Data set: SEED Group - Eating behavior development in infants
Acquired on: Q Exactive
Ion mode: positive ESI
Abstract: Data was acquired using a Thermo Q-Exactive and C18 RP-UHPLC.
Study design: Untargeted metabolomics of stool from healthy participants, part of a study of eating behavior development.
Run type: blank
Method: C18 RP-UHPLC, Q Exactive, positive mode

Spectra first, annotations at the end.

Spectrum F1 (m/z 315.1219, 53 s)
strong (>30%): 149.0598 [C9H9O2+]
medium (5-30%): 105.0335 [C7H5O+] 232.9278 296.9169
weak (<5%): 84.9597 150.0626 250.9383 273.8895 286.9323
Spectrum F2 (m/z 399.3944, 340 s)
strong (>30%): 73.0285 [C3H5O2+] 89.0596 100.1121 [C6H14N+] 381.3845 [C24H49N2O+] 399.3938 [precursor]
medium (5-30%): 55.0547 [C4H7+] 57.0704 [C4H9+] 71.0857 [C5H11+] 85.1015 [C6H13+] 101.0597 [C5H9O2+] 111.0438 [C6H7O2+] 117.1385 [C6H17N2+] 129.0544 133.0857 147.0653 181.1213 [C11H17O2+] 199.0734 215.0214 312.8783 382.3857
weak (<5%): 58.9608 69.0706 [C5H9+] 83.0861 [C6H11+] 135.8247 328.7993
Spectrum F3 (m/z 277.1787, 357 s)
strong (>30%): 57.0703 [C4H9+] 147.0440 [C9H7O2+] 165.0546 [C9H9O3+] 213.9228 221.1173 [C13H17O3+]
medium (5-30%): 203.1066 [C13H15O2+] 231.9337 232.9279 248.9397
weak (<5%): 55.9349 71.0858 84.9597 179.1191 204.9339 230.9299 236.9192 236.9408 250.9391 259.1686 277.1799 [precursor]
Spectrum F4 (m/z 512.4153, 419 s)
strong (>30%): 57.0703 [C4H9+] 89.0597 [C4H9O2+] 133.0859 [C6H13O3+]
medium (5-30%): 71.0858 [C5H11+] 76.0067 77.9906 85.1015 [C6H13+] 126.0552 138.0548 168.0656 [C8H10NO3+] 177.1115 [C8H17O4+] 204.0876 [C8H14NO5+] 430.2267
Spectrum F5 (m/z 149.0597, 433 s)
strong (>30%): 105.0335 [C7H5O+] 149.0598 [precursor]
medium (5-30%): 95.0311
weak (<5%): 56.9652 67.9351 84.9598 86.0257 88.9527 95.0492 [C6H7O+] 105.0697 [C8H9+] 106.0282 106.0368 108.0443 121.0283 [C7H5O2+] 123.9645 124.9679 126.0547 126.9719
Spectrum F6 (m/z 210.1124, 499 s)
strong (>30%): 210.1121 [precursor]
medium (5-30%): 64.9909 70.0655 [C4H8N+] 77.9422 81.0339 [C5H5O+] 82.0653 [C5H8N+] 84.9599 86.9553 86.9640 87.0442 [C4H7O2+] 94.0655 [C6H8N+] 95.0854 [C7H11+] 123.1172 [C9H15+] 146.0310 146.0960 [C10H12N+] 148.0752 [C9H10NO+] 150.0907 [C9H12NO+] 162.0918 [C10H12NO+] 164.1074 [C10H14NO+] 192.1022 [C11H14NO2+]

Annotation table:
F1 (315.1219): The ion is C18H19O5+. Another ion of the same compound would help confirm this.
F2 (399.3944): Likely formula C24H50N2O2 ([M+H]+, ion C24H51N2O2+). Likely class: Fatty Acyls.
Structure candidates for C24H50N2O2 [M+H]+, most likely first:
  N-(6-aminohexyl)-12-hydroxyoctadecanamide, CCCCCCC(O)CCCCCCCCCCC(=O)NCCCCCCN (0.18)
  CCCCCCCCCCCCCCCC(O)CC(=O)NCCCCCCN (in silico) (0.03)
  none of these (0.79)
F3 (277.1787): Likely formula C17H24O3 ([M+H]+, ion C17H25O3+). Likely class: Cinnamic acids and derivatives.
Structure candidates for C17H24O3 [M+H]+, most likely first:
  3,5-Di-tert-butyl-4-hydroxycinnamic acid, (E)-, CC(C)(C)c1cc(C=CC(=O)O)cc(C(C)(C)C)c1O (0.55)
  6,8-ditert-butyl-2-hydroxy-2,3-dihydrochromen-4-one, CC(C)(C)c1cc2c(c(C(C)(C)C)c1)OC(O)CC2=O (0.04)
  none of these (0.41)
F4 (512.4153): The ion is C26H58NO8+. Likely class: Organooxygen compounds.
F5 (149.0597): The ion is C9H9O2+. May be an in-source fragment.
F6 (210.1124): The ion is C11H16NO3+.
